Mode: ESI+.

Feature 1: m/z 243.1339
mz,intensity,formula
80.0498,7,C5H6N+ (C6H13NO4 lost)
83.0605,6,C4H7N2+ (C7H12O4 lost)
86.0963,9,C5H12N+ (C6H7NO4 lost)
154.0869,5,C8H12NO2+ (C3H7NO2 lost)
197.1280,10,C10H17N2O2+ (CH2O2 lost)
243.1340,100,precursor
Call: Ion C11H19N2O4+, likely [M+H]+ of C11H18N2O4; structure open. Class: Carboxylic acids and derivatives. Elutes at 0.6 min.
Structure candidates for C11H18N2O4 [M+H]+, most likely first: PyroglutamylIsoleucine, CCC(C)C(NC(=O)C1CCC(=O)N1)C(=O)O, p=30%; Pyroglutamylleucine, CC(C)CC(NC(=O)C1CCC(=O)N1)C(=O)O, p=9%; 2-[(5-oxopyrrolidine-2-carbonyl)amino]hexanoic acid, CCCCC(NC(=O)C1CCC(=O)N1)C(=O)O, p=6%; CC1OC(=O)C(C(C)C)N(C)C(=O)CNC1=O (in silico), p=3%; something else, p=52%

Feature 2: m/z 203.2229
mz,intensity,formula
58.0655,6,C3H8N+ (C7H19N3 lost)
70.0654,14,C4H8N+ (C6H19N3 lost)
72.0809,10,C4H10N+ (C6H17N3 lost)
84.0809,19,C5H10N+ (C5H17N3 lost)
88.0869,11,
112.1120,90,
113.1154,5,
114.0912,5,
116.0705,18,
129.1385,100,C7H17N2+ (*CCCCNCCCN)
130.0862,5,
130.1419,4,
158.0927,3,
158.1287,9,
203.2225,12,precursor
Call: C10H26N4, seen as [M+H]+. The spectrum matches Spermine, NCCCNCCCCNCCCN (MSI level 2). Isomers are not excluded. Elutes at 0.2 min.

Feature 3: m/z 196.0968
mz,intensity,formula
55.0547,28,C4H7+ (C6H7NO3 lost)
59.0495,4,C3H7O+ (C7H7NO2 lost)
82.0651,4,
83.0492,15,C5H7O+ (C5H7NO2 lost)
87.0439,5,C4H7O2+ (C6H7NO lost)
96.0443,100,C5H6NO+ (C5H8O2 lost)
101.0597,58,C5H9O2+ (C5H5NO lost)
110.0600,8,C6H8NO+ (C4H6O2 lost)
150.0547,2,
172.9520,5,
178.0864,3,
196.0963,86,precursor
Call: The ion is C10H14NO3+. Elutes at 0.4 min.

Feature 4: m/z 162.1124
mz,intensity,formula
60.0812,23,C3H10N+ (C4H6O3 lost)
84.0444,1,
85.0284,7,C4H5O2+ (C3H11NO lost)
101.0597,1,C5H9O2+ (C2H7NO lost)
102.0913,7,C5H12NO+ (C2H4O2 lost)
103.0389,31,C4H7O3+ (C3H9N lost)
104.0423,1,
126.0911,1,
156.9749,1,
162.1124,100,precursor
Call: The ion is C7H16NO3+. Elutes at 0.3 min.

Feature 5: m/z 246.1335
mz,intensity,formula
55.0546,7,C4H7+ (C7H13NO5 lost)
70.0654,6,C4H8N+ (C7H12O5 lost)
84.0807,11,C5H10N+ (C6H10O5 lost)
86.0964,30,C5H12N+ (C6H8O5 lost)
87.0317,8,
98.0963,5,C6H12N+ (C5H8O5 lost)
100.0758,9,C5H10NO+ (C6H10O4 lost)
101.0596,14,C5H9O2+ (C6H11NO3 lost)
108.0441,6,C6H6NO+ (C5H14O4 lost)
112.0756,12,C6H10NO+ (C5H10O4 lost)
114.0547,8,C5H8NO2+ (C6H12O3 lost)
130.0862,13,C6H12NO2+ (C5H8O3 lost)
131.0576,19,
132.0762,5,
146.0709,20,
164.1064,7,C10H14NO+ (CH6O4 lost)
182.1175,32,C10H16NO2+ (CH2O2 + H2O lost)
200.1280,100,C10H18NO3+ (CH2O2 lost)
210.1121,18,C11H16NO3+ (2 H2O lost)
218.1382,10,C10H20NO4+ (CO lost)
228.1222,45,C11H18NO4+ (H2O lost)
246.1322,68,precursor
Call: The ion is C11H20NO5+. Class: Carboxylic acids and derivatives. Elutes at 0.4 min.

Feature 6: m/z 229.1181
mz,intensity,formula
70.0654,14,C4H8N+ (C6H9NO4 lost)
81.0337,3,C5H5O+ (C5H12N2O3 lost)
83.0604,6,C4H7N2+ (C6H10O4 lost)
84.0808,6,C5H10N+ (C5H7NO4 lost)
86.0966,3,C5H12N+ (C5H5NO4 lost)
100.0756,15,C5H10NO+ (C5H7NO3 lost)
101.0598,6,C5H9O2+ (C5H8N2O2 lost)
114.0662,9,
126.0552,3,C6H8NO2+ (C4H9NO2 lost)
132.0762,3,
139.0861,2,C7H11N2O+ (C3H6O3 lost)
142.0862,6,C7H12NO2+ (C3H5NO2 lost)
151.0862,3,C8H11N2O+ (C2H6O3 lost)
154.0860,2,C8H12NO2+ (C2H5NO2 lost)
166.0860,3,C9H12NO2+ (CH5NO2 lost)
175.0862,6,C10H11N2O+ (3 H2O lost)
182.1172,8,
183.1118,12,C9H15N2O2+ (CH2O2 lost)
193.0968,13,C10H13N2O2+ (2 H2O lost)
194.0811,3,C10H12NO3+ (H2O + NH3 lost)
211.1069,22,C10H15N2O3+ (H2O lost)
229.1181,100,precursor
Call: The ion is C10H17N2O4+. Elutes at 0.4 min.

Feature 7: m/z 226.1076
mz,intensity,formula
55.0547,20,C4H7+ (C7H9NO4 lost)
59.0495,2,
70.0652,3,C4H8N+ (C7H8O4 lost)
82.0652,2,
83.0492,11,C5H7O+ (C6H9NO3 lost)
84.0810,10,C5H10N+ (C6H6O4 lost)
85.0644,3,C5H9O+ (C6H7NO3 lost)
87.0439,3,C4H7O2+ (C7H9NO2 lost)
96.0440,9,C5H6NO+ (C6H10O3 lost)
101.0596,54,C5H9O2+ (C6H7NO2 lost)
108.0444,22,C6H6NO+ (C5H10O3 lost)
110.0708,6,
112.0500,2,
116.0704,3,C5H10NO2+ (C6H6O2 lost)
126.0549,62,C6H8NO2+ (C5H8O2 lost)
140.0337,3,C6H6NO3+ (C5H10O lost)
157.0605,3,
182.0804,7,C9H12NO3+ (C2H4O lost)
208.0965,25,C11H14NO3+ (H2O lost)
209.0916,3,
209.1284,2,
226.1065,100,precursor
Call: Ion C11H16NO4+, likely [M+H]+ of C11H15NO4; structure open. Elutes at 0.4 min.

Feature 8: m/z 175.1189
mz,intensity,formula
58.0656,3,
60.0560,68,
70.0654,100,C4H8N+ (C2H7N3O2 lost)
72.0810,6,C4H10N+ (C2H5N3O2 lost)
76.0759,2,
84.0808,2,
98.0601,2,
101.0597,6,
112.0756,3,
112.0868,8,C5H10N3+ (CH5NO2 lost)
112.1120,2,
113.0708,2,C5H9N2O+ (CH6N2O lost)
115.0864,2,C5H11N2O+ (CH4N2O lost)
116.0705,61,C5H10NO2+ (*CCCC(N)C(=O)O)
117.0741,2,
130.0973,24,C5H12N3O+ (CH3NO lost)
140.1069,8,
157.1085,5,C6H13N4O+ (H2O lost)
158.0923,21,C6H12N3O2+ (NH3 lost)
158.1178,2,
175.1189,70,precursor
Call: Putatively Arginine (C6H14N4O2, [M+H]+): N=C(N)NCCCC(N)C(=O)O Regioisomers cannot be ruled out by MS2. Elutes at 0.3 min.

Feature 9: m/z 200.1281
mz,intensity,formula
70.0655,12,C4H8N+ (C6H10O3 lost)
72.0811,31,C4H10N+ (C6H8O3 lost)
74.0969,50,C4H12N+ (C6H6O3 lost)
82.0651,9,C5H8N+ (C5H10O3 lost)
84.0808,26,C5H10N+ (C5H8O3 lost)
86.0967,15,C5H12N+ (C5H6O3 lost)
98.0964,32,C6H12N+ (C4H6O3 lost)
100.0757,35,C5H10NO+ (C5H8O2 lost)
112.0758,11,C6H10NO+ (C4H8O2 lost)
114.0663,12,
126.0550,14,C6H8NO2+ (C4H10O lost)
136.0752,9,C8H10NO+ (C2H8O2 lost)
144.0654,9,C6H10NO3+ (C4H8 lost)
154.0491,9,
154.0858,11,C8H12NO2+ (C2H6O lost)
159.0276,8,
163.0869,14,
176.9747,10,
181.0977,29,
182.0931,15,C10H14O3+•
182.1173,13,C10H16NO2+ (H2O lost)
200.1283,100,precursor
Call: The ion is C10H18NO3+. Elutes at 0.4 min.

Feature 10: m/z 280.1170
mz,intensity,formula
55.0548,3,
56.0499,4,
84.0808,100,C5H10N+ (C9H8O5 lost)
118.8486,3,
120.0810,13,C8H10N+ (C6H8O5 lost)
130.0653,6,C9H8N+ (C5H10O5 lost)
131.0579,7,
132.0806,13,C9H10N+ (C5H8O5 lost)
143.1179,17,
156.0807,4,C11H10N+ (C3H8O5 lost)
176.0710,37,C10H10NO2+ (C4H8O3 lost)
198.0915,5,C13H12NO+ (CH6O4 lost)
209.9252,3,
214.0098,4,
216.1022,5,C13H14NO2+ (CH2O2 + H2O lost)
234.1127,30,C13H16NO3+ (CH2O2 lost)
235.1081,7,
261.0905,4,
262.1068,26,C14H16NO4+ (H2O lost)
262.1543,4,
268.9236,3,
280.1210,12,precursor
Call: The ion is C14H18NO5+. Elutes at 0.5 min.

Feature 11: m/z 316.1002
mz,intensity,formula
60.0449,2,C2H6NO+
70.0656,5,
83.0106,1,C2H4NaO2+
84.0809,8,
86.0595,1,
101.0596,1,
114.0656,1,
121.0283,2,
128.0703,2,
129.1021,2,
130.0860,2,
138.0546,2,C7H8NO2+ (C4H11NaO6 lost)
151.0396,2,
179.0343,2,
196.7748,1,
197.0444,1,
208.0577,7,C8H11NNaO4+ (C3H8O4 lost)
214.9633,2,
226.0685,29,C8H13NNaO5+ (C3H6O3 lost)
244.0786,17,C8H15NNaO6+ (C3H4O2 lost)
298.0894,1,C11H17NNaO7+ (H2O lost)
316.1001,100,precursor
Call: [M+Na]+ of C11H19NO8. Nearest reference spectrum N-Acetylmuramic Acid, CC(=O)NC1C(O)OC(CO)C(O)C1OC(C)C(=O)O; the fit is partial, so an isomer is as likely. Elutes at 0.4 min.

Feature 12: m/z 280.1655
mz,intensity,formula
55.0547,3,
72.0812,3,
84.0808,100,C5H10N+ (C9H12N2O3 lost)
91.0544,7,C7H7+ (C7H15N3O3 lost)
104.1070,4,C5H14NO+ (C9H8N2O2 lost)
120.0807,27,C8H10N+ (C6H12N2O3 lost)
131.0575,5,
132.0811,11,C9H10N+ (C5H12N2O3 lost)
138.0919,3,
143.1182,6,C7H15N2O+ (C7H7NO2 lost)
144.0807,5,C10H10N+ (C4H12N2O3 lost)
156.0807,5,C11H10N+ (C3H12N2O3 lost)
176.0706,41,C10H10NO2+ (C4H12N2O lost)
198.0914,7,C13H12NO+ (CH10N2O2 lost)
216.1024,6,C13H14NO2+ (CH8N2O lost)
221.0193,7,
234.0766,4,
234.1124,29,C13H16NO3+ (CH6N2 lost)
235.1079,13,C12H15N2O3+ (C2H7N lost)
262.1069,24,
280.1651,18,precursor
Call: The ion is C14H22N3O3+. Elutes at 0.5 min.

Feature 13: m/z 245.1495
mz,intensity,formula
55.0547,4,C4H7+ (C7H14N2O4 lost)
58.0271,2,
84.0807,5,C5H10N+ (C6H11NO4 lost)
86.8663,2,
87.0443,2,C4H7O2+ (C7H14N2O2 lost)
96.8995,2,
100.0756,38,C5H10NO+ (C6H11NO3 lost)
101.0597,25,C5H9O2+ (C6H12N2O2 lost)
107.0761,2,
118.0861,24,C5H12NO2+ (C6H9NO2 lost)
129.1018,2,C6H13N2O+ (C5H8O3 lost)
145.0971,2,C6H13N2O2+ (C5H8O2 lost)
182.1183,3,C10H16NO2+ (CH5NO2 lost)
200.1283,13,C10H18NO3+ (CH3NO lost)
226.0645,2,
226.9892,2,
228.1243,3,
245.1498,100,precursor
Call: The ion is C11H21N2O4+. Elutes at 0.5 min.

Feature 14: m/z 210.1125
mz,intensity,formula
53.9365,2,
55.0547,23,C4H7+ (C7H9NO3 lost)
59.0496,3,
70.0653,4,C4H8N+ (C7H8O3 lost)
83.0493,12,C5H7O+ (C6H9NO2 lost)
84.0812,4,C5H10N+ (C6H6O3 lost)
101.0596,55,C5H9O2+ (C6H7NO lost)
109.0758,5,
110.0600,70,C6H8NO+ (C5H8O2 lost)
111.0060,2,
116.0437,2,
121.0650,5,C8H9O+ (C3H7NO2 lost)
150.0549,2,
164.0698,4,C9H10NO2+ (C2H6O lost)
182.0667,4,
186.9648,4,
188.8961,2,
192.1015,4,C11H14NO2+ (H2O lost)
205.9294,3,
210.1122,100,precursor
Call: The ion is C11H16NO3+. Elutes at 0.5 min.
Structure candidates for C11H15NO3 [M+H]+, most likely first: 5-(4-methyl-2-oxo-1-pyridinyl)pentanoic acid, Cc1ccn(CCCCC(=O)O)c(=O)c1, p=6%; 5-(3-methyl-2-oxo-1-pyridinyl)pentanoic acid, Cc1cccn(CCCCC(=O)O)c1=O, p=4%; something else, p=90%

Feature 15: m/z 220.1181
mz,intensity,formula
57.0704,2,C4H9+ (C5H9NO5 lost)
59.0496,4,C3H7O+ (C6H11NO4 lost)
69.0702,3,C5H9+ (C4H9NO5 lost)
72.0446,8,C3H6NO+ (C6H12O4 lost)
85.0647,9,C5H9O+ (C4H9NO4 lost)
86.0964,2,C5H12N+ (C4H6O5 lost)
90.0549,100,C3H8NO2+ (C6H10O3 lost)
95.0492,4,C6H7O+ (C3H11NO4 lost)
98.0233,8,C4H4NO2+ (C5H14O3 lost)
103.0753,9,C5H11O2+ (*C(O)C(C)(C)CO)
116.0341,15,C4H6NO3+ (*C(O)=NCCC(=O)O)
124.0756,14,C7H10NO+ (C2H8O4 lost)
132.1017,3,
142.0862,7,C7H12NO2+ (C2H6O3 lost)
166.0861,4,C9H12NO2+ (3 H2O lost)
174.1123,2,C8H16NO3+ (CH2O2 lost)
184.0966,23,C9H14NO3+ (2 H2O lost)
202.1070,27,C9H16NO4+ (H2O lost)
220.1179,27,precursor
Call: Neutral formula C9H17NO5 ([M+H]+); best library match pantothenic acid, SMILES CC(C)(CO)C(O)C(O)=NCCC(=O)O. Regioisomers cannot be ruled out by MS2. Elutes at 0.5 min.

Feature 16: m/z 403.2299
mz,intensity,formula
63.9996,5,
70.0654,27,C4H8N+
72.0810,95,C4H10N+
84.0807,7,C5H10N+
114.0667,8,C4H8N3O+
116.0705,13,C5H10NO2+
142.0976,24,C6H12N3O+
158.0924,22,C6H12N3O2+
175.1191,49,C6H15N4O2+
211.1074,11,C10H15N2O3+ (C6H16N4O3 lost)
257.1605,9,C11H21N4O3+ (C5H10N2O3 lost)
344.2342,5,
385.2308,6,
403.2301,100,precursor
Call: Ion C16H31N6O6+, likely [M+H]+ of C16H30N6O6; structure open. Elutes at 0.4 min.

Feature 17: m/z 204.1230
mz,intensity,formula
60.0812,16,C3H10N+ (C6H8O4 lost)
84.0808,2,
85.0285,100,C4H5O2+ (C5H13NO2 lost)
86.0317,2,
112.1120,4,
116.0704,2,
126.0550,2,
129.1385,3,
144.1019,6,C7H14NO2+ (C2H4O2 lost)
145.0495,14,C6H9O4+ (C3H9N lost)
204.1228,37,precursor
Call: The ion is C9H18NO4+. Elutes at 0.3 min.
Structure candidates for C9H18NO4 [M+H]+, most likely first: Acetylcarnitine, CC(=O)OC(CC(=O)O)C[N+](C)(C)C, p=30%; something else, p=70%

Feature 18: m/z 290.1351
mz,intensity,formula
70.0656,2,C4H8N+
81.0338,1,C5H5O+
84.0809,6,C5H10N+
86.0603,4,C4H8NO+
87.0441,7,C4H7O2+
99.0446,1,C5H7O2+ (C6H13N3O4 lost)
104.0708,1,C4H10NO2+ (C7H10N2O4 lost)
114.0667,1,C4H8N3O+ (C7H12O5 lost)
116.0709,1,C5H10NO2+ (C6H10N2O4 lost)
128.0704,1,C6H10NO2+ (C5H10N2O4 lost)
128.0819,2,C5H10N3O+ (C6H10O5 lost)
144.0650,4,C6H10NO3+ (C5H10N2O3 lost)
146.0924,17,C5H12N3O2+ (C6H8O4 lost)
169.9861,5,
180.0772,2,C8H10N3O2+ (C3H10O4 lost)
182.0928,1,C8H12N3O2+ (C3H8O4 lost)
194.0927,1,C9H12N3O2+ (C2H8O4 lost)
200.1032,6,C8H14N3O3+ (C3H6O3 lost)
212.1030,3,C9H14N3O3+ (C2H6O3 lost)
230.1151,1,
272.1241,12,C11H18N3O5+ (H2O lost)
290.1344,100,precursor
Call: The ion is C11H20N3O6+. Elutes at 0.3 min.

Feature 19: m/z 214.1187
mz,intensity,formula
55.0547,4,C4H7+ (C5H9N3O3 lost)
70.0654,33,C4H8N+ (C5H8N2O3 lost)
72.0810,3,C4H10N+ (C5H6N2O3 lost)
82.0652,47,C5H8N+ (C4H8N2O3 lost)
84.0810,6,C5H10N+ (C4H6N2O3 lost)
86.0964,4,C5H12N+ (C4H4N2O3 lost)
96.0443,3,C5H6NO+ (C4H10N2O2 lost)
101.0598,9,C5H9O2+ (C4H7N3O lost)
113.0815,8,
114.0664,18,C4H8N3O+ (C5H8O2 lost)
115.0502,3,C4H7N2O2+ (C5H9NO lost)
116.0709,6,
126.0913,13,C7H12NO+ (C2H4N2O2 lost)
144.1027,3,C7H14NO2+ (C2H2N2O lost)
150.1025,5,C8H12N3+ (CH2O2 + H2O lost)
168.0656,11,C8H10NO3+ (CH6N2 lost)
168.1008,4,
168.1136,5,C8H14N3O+ (CH2O2 lost)
195.1233,11,
196.1083,48,C9H14N3O2+ (H2O lost)
198.1123,12,
214.1185,100,precursor
Call: The ion is C9H16N3O3+. Elutes at 0.4 min.

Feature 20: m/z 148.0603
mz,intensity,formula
56.0499,3,C3H6N+ (C2H4O4 lost)
60.0812,4,
84.0445,100,C4H6NO+ (CH2O2 + H2O lost)
84.0808,12,
85.0476,3,
88.0394,3,
102.0549,29,C4H8NO2+ (CH2O2 lost)
130.0498,21,C5H8NO3+ (H2O lost)
130.0861,4,
148.0602,5,precursor
Call: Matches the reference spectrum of glutamic acid. Formula C5H9NO4, ion [M+H]+, structure NC(CCC(=O)O)C(=O)O. Elutes at 0.3 min.

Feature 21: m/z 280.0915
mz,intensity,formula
84.0809,5,C5H10N+ (C3H10NaO6P lost)
86.0965,16,C5H12N+ (C3H8NaO6P lost)
101.0598,3,
104.1069,79,C5H14NO+ choline
105.1102,2,
128.0704,3,
220.1076,2,
221.0186,100,C5H11NaO6P+ (*CCOP(=O)([O-])OCC(O)CO)
222.0219,3,
226.0146,3,
262.1282,4,
280.0916,36,precursor
Call: C8H20NO6P, seen as [M+Na]+; assigned to Glycero-3-phosphocholine, C[N+](C)(C)CCOP(=O)([O-])OCC(O)CO. Elutes at 0.3 min.
Structure candidates for C8H20NO6P [M+Na]+, most likely first: Glycero-3-phosphocholine, C[N+](C)(C)CCOP(=O)([O-])OCC(O)CO, p=97%; something else, p=3%

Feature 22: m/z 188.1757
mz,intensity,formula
58.0656,15,C3H8N+ (C6H14N2O lost)
60.0812,18,C3H10N+ (C6H12N2O lost)
70.0654,15,C4H8N+ (C5H14N2O lost)
72.0810,81,C4H10N+ (*CCCCN)
84.0808,100,C5H10N+ (C4H12N2O lost)
100.0756,77,C5H10NO+ (*CCCNC(C)=O)
112.1117,9,C7H14N+ (C2H8N2O lost)
114.0663,24,
114.0912,27,C6H12NO+ (C3H10N2 lost)
116.0706,5,
117.1019,5,C5H13N2O+ (*NCCCNC(C)=O)
126.0918,16,
128.0707,29,
129.1021,39,C6H13N2O+ (*CNCCCNC(C)=O)
130.0861,53,
142.0861,25,
147.1128,10,
170.0633,10,
170.1176,13,
171.1490,72,C9H19N2O+ (NH3 lost)
184.0121,23,
188.1756,60,precursor
Call: Putatively N1-Acetylspermidine (C9H21N3O, [M+H]+): CC(=O)NCCCNCCCCN. Elutes at 0.3 min.

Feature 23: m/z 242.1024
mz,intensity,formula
55.0547,8,C4H7+ (C7H9NO5 lost)
82.0654,5,C5H8N+ (C6H8O5 lost)
84.0808,7,C5H10N+ (C6H6O5 lost)
86.0966,2,
101.0597,18,C5H9O2+ (C6H7NO3 lost)
124.0390,21,C6H6NO2+ (C5H10O3 lost)
126.0549,8,C6H8NO2+ (C5H8O3 lost)
134.0961,10,C9H12N+ (C2H4O5 lost)
142.0496,10,C6H8NO3+ (C5H8O2 lost)
162.0910,16,C10H12NO+ (CH4O4 lost)
164.0697,2,
206.0787,15,
224.0910,100,C11H14NO4+ (H2O lost)
242.1003,50,precursor
Call: Ion C11H16NO5+, likely [M+H]+ of C11H15NO5; structure open. Elutes at 0.4 min.

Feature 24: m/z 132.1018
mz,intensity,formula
61.0111,3,
72.9374,11,
86.0965,65,C5H12N+ (CH2O2 lost)
87.0263,6,
87.0553,3,
87.0996,3,
90.0549,100,C3H8NO2+ (C3H6 lost)
90.9032,4,
90.9477,5,
91.0580,2,
113.9637,6,
114.0662,2,
Call: Ion C6H14NO2+, likely [M+H]+ of C6H13NO2; structure open. Elutes at 0.4 min.
Structure candidates for C6H13NO2 [M+H]+, most likely first: 2-(propan-2-ylamino)propanoic acid, CC(C)NC(C)C(=O)O, p=26%; Leucine, CC(C)CC(N)C(=O)O, p=7%; something else, p=67%

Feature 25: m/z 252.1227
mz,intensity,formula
55.0548,18,C4H7+ (C9H11NO4 lost)
70.0654,9,C4H8N+ (C9H10O4 lost)
70.9964,4,
72.0810,10,C4H10N+ (C9H8O4 lost)
72.9906,3,
80.9313,4,
83.0493,8,C5H7O+ (C8H11NO3 lost)
84.0809,7,C5H10N+ (C8H8O4 lost)
101.0595,25,C5H9O2+ (C8H9NO2 lost)
104.1066,4,C5H14NO+ (C8H4O3 lost)
130.0870,6,C6H12NO2+ (C7H6O2 lost)
133.9249,4,
136.0617,8,
137.0459,9,
152.0705,50,C8H10NO2+ (C5H8O2 lost)
153.0655,5,
161.0710,19,
193.0605,5,
207.0764,20,
252.1227,100,precursor
Call: The ion is C13H18NO4+. Elutes at 0.4 min.

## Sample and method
Species: Rattus
Mass spectrometer: Q Exactive
Preparation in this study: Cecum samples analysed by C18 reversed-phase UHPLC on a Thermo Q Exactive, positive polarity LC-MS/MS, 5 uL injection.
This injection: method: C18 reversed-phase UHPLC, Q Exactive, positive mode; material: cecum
Dataset: SEED - Rat Cecum
Tags: SEED, CMI, rat, cecum
